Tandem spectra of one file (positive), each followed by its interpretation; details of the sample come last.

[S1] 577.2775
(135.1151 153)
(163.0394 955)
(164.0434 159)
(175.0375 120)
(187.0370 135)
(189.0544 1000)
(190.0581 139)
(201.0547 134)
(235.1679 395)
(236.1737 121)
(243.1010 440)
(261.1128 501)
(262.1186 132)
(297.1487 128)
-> No confident match or formula. RT 7.7 min.

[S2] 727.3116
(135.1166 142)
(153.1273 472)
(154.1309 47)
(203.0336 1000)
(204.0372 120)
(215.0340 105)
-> The ion is C42H47O11+. Class: Coumarins and derivatives. Estimated probability 0.93. RT 7.9 min.
Annotated peaks: 135.1166 C10H15+; 153.1273 C10H17O+; 203.0336 C11H7O4+; 215.0340 C12H7O4+

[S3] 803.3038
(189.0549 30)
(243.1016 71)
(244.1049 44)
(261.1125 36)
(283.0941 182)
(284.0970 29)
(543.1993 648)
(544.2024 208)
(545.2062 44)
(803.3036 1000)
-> No confident match or formula. RT 7.9 min.

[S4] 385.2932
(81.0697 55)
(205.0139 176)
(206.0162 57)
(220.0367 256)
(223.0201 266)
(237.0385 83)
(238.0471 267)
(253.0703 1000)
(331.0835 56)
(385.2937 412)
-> Unassigned. RT 7.9 min.

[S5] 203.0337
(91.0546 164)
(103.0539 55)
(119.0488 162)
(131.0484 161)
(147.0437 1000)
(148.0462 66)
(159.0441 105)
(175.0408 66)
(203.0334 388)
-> The ion is C11H7O4+. Class: Coumarins and derivatives. Estimated probability 1.00. RT 8.0 min.
Annotated peaks: 103.0539 C8H7+ (loss of C3O4); 119.0488 C8H7O+ (loss of C3O3); 131.0484 C9H7O+ (loss of C2O3); 147.0437 C9H7O2+ (loss of C2O2); 159.0441 C10H7O2+ (loss of CO2); 203.0334 C11H7O4+ (precursor)

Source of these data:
Source given for the study: food metagenome
Mass spectrometer: maXis
Method: dilution 1x
Extract: ethanol
Dataset: GFOP - Food - Plate16 fruit/veg
Repository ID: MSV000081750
